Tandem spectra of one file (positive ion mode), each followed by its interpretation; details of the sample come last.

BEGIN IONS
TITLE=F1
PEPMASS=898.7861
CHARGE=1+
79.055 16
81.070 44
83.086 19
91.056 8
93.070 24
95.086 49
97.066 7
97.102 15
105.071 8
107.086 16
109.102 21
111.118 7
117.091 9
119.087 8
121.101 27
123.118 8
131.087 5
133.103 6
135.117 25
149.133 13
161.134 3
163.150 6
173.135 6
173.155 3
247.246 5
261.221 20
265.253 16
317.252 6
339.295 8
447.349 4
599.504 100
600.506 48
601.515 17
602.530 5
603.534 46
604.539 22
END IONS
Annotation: triacylglycerol; TG 54:5; C57H100O6; [M+NH4]+. Retention time: 7.2 min.
Annotated peaks: 79.055 C6H7+; 81.070 C6H9+; 83.086 C6H11+; 93.070 C7H9+; 95.086 C7H11+; 97.102 C7H13+; 107.086 C8H11+; 109.102 C8H13+; 117.091 C6H13O2+; 121.101 C9H13+; 135.117 C10H15+; 149.133 C11H17+; 261.221 C18H29O+; 265.253 C18H33O+; 599.504 C39H67O4+; 603.534 C39H71O4+

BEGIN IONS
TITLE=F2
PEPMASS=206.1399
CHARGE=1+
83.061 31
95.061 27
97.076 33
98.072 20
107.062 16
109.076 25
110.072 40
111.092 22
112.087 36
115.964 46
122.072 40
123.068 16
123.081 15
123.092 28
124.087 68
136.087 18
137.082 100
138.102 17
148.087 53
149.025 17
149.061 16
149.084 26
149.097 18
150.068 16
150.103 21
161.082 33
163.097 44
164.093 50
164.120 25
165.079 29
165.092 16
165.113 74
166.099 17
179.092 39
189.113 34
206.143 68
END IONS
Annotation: Unassigned. Retention time: 7.1 min.

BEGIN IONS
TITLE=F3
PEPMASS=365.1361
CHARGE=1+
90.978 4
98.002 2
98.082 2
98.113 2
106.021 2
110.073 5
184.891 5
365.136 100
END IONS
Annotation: No annotation. Retention time: 7.6 min.

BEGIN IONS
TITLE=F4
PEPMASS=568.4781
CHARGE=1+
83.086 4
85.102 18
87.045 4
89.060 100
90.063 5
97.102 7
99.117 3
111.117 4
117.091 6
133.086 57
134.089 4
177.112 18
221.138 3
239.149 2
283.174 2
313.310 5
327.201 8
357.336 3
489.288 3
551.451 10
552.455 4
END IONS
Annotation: Composition C30H66NO8+; not identified further. Likely class: Organooxygen compounds. (p = 1.00). Retention time: 6.0 min.
Annotated peaks: 83.086 C6H11+; 85.102 C6H13+; 97.102 C7H13+; 117.091 C6H13O2+; 327.201 C14H31O8+; 551.451 C30H63O8+ (loss of NH3)

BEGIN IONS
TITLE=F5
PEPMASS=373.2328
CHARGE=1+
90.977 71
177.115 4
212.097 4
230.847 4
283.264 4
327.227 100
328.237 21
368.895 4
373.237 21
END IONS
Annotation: No annotation. Retention time: 7.2 min.

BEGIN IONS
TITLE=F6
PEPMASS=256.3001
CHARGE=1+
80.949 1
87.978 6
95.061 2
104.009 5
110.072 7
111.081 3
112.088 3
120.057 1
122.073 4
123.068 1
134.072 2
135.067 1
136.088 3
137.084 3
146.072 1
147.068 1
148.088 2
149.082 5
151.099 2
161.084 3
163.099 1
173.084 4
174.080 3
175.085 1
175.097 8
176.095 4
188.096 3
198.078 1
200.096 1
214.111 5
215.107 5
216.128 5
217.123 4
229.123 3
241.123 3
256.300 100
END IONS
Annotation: Unknown. Retention time: 7.6 min.

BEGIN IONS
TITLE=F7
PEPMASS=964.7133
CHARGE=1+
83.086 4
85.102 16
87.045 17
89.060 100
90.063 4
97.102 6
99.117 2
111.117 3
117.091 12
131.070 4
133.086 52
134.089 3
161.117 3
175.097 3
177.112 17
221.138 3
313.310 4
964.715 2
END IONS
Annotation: Likely formula C48H98O17 ([M+NH4]+, ion C48H102NO17+). (p = 0.96). Retention time: 5.9 min.
Annotated peaks: 83.086 C6H11+; 85.102 C6H13+; 87.045 C4H7O2+; 89.060 C4H9O2+; 97.102 C7H13+; 117.091 C6H13O2+; 131.070 C6H11O3+; 133.086 C6H13O3+; 177.112 C8H17O4+; 964.715 C48H102NO17+ precursor
Structure candidates for C48H98O17 [M+NH4]+, most likely first: CCCCCCCCCCCCCCCCOCCOCCOCCOCCOCCOCCOCCOCCOCCOCCOCCOCCOCCOCCOCCOCCO: 30%; other: 70%

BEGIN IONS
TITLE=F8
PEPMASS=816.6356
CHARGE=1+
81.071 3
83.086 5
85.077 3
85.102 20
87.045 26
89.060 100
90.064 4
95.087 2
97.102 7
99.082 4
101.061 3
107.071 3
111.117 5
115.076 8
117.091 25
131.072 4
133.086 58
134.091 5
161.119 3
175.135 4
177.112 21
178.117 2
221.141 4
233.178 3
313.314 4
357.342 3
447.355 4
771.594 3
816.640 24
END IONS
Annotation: Likely formula C42H86O13 ([M+NH4]+, ion C42H90NO13+). Likely class: Organooxygen compounds. (p = 0.94). Retention time: 6.0 min.
Annotated peaks: 83.086 C6H11+; 85.102 C6H13+; 87.045 C4H7O2+; 89.060 C4H9O2+; 97.102 C7H13+; 111.117 C8H15+; 115.076 C6H11O2+; 117.091 C6H13O2+; 133.086 C6H13O3+; 177.112 C8H17O4+; 816.640 C42H90NO13+ precursor
Structure candidates for C42H86O13 [M+NH4]+, most likely first: CCCCCCCCCCCCCCCCCCOCCOCCOCCOCCOCCOCCOCCOCCOCCOCCOCCOCCO: 48%; CCCCCCCCC(CCCCCCCC)COCCOCCOCCOCCOCCOCCOCCOCCOCCOCCOCCOCCO: 3%; other: 49%

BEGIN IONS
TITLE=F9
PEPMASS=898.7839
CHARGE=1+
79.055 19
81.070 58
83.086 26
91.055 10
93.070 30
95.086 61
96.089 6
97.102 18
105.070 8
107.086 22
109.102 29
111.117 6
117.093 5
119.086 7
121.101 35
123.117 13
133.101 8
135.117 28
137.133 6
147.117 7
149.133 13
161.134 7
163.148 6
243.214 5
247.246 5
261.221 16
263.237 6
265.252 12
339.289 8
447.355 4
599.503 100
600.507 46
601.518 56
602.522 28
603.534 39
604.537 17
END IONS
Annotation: triacylglycerol; TG 54:5; C57H100O6; [M+NH4]+. Sum composition; the individual chains are not resolved. Retention time: 6.4 min.
Annotated peaks: 79.055 C6H7+; 81.070 C6H9+; 83.086 C6H11+; 91.055 C7H7+; 93.070 C7H9+; 95.086 C7H11+; 97.102 C7H13+; 105.070 C8H9+; 107.086 C8H11+; 109.102 C8H13+; 111.117 C8H15+; 119.086 C9H11+; 121.101 C9H13+; 123.117 C9H15+; 133.101 C10H13+; 135.117 C10H15+; 137.133 C10H17+; 147.117 C11H15+; 149.133 C11H17+; 163.148 C12H19+; 261.221 C18H29O+; 263.237 C18H31O+; 265.252 C18H33O+; 339.289 C21H39O3+; 599.503 C39H67O4+; 601.518 C39H69O4+; 603.534 C39H71O4+

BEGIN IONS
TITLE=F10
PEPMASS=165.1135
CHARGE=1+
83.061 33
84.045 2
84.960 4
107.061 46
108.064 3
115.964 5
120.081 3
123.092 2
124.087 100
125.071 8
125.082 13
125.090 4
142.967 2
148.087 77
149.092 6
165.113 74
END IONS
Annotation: Composition C8H13N4+; not identified further. (p = 1.00). Retention time: 7.8 min.
Annotated peaks: 83.061 C4H7N2+ (loss of C4H6N2); 107.061 C6H7N2+ (loss of C2H6N2); 124.087 C6H10N3+ (loss of C2H3N); 125.082 C5H9N4+ (loss of C3H4); 148.087 C8H10N3+ (loss of NH3); 165.113 C8H13N4+ precursor

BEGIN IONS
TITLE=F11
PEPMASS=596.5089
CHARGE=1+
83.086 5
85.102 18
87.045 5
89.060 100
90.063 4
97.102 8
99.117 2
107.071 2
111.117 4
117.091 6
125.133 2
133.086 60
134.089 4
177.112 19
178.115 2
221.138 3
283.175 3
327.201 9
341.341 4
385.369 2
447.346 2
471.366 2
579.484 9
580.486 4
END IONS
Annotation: Likely formula C32H66O8 ([M+NH4]+, ion C32H70NO8+). Likely class: Organooxygen compounds. (p = 0.96). Retention time: 6.3 min.
Annotated peaks: 83.086 C6H11+; 85.102 C6H13+; 87.045 C4H7O2+; 97.102 C7H13+; 111.117 C8H15+; 117.091 C6H13O2+; 327.201 C14H31O8+; 579.484 C32H67O8+ (loss of NH3)
Structure candidates for C32H66O8 [M+NH4]+, most likely first: CCCCCCCCCCCCCCCCCCOCCOCCOCCOCCOCCOCCOCCO: 51%; other: 49%

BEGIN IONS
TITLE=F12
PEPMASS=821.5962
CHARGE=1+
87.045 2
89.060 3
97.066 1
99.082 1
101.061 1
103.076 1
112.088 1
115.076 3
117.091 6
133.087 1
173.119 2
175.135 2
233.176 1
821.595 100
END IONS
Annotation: Likely formula C42H86O13 ([M+Na]+, ion C42H86NaO13+). Likely class: Organooxygen compounds. This ion alone may not settle the call. (p = 0.90). Retention time: 6.3 min.
Annotated peaks: 89.060 C4H9O2+; 115.076 C6H11O2+; 117.091 C6H13O2+; 821.595 C42H86NaO13+ precursor

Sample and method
Organism: Homo sapiens
MS platform: Q Exactive
Preparation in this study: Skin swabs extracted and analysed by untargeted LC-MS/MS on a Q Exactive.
Material: skin swab
Dataset: MS Person Group 2
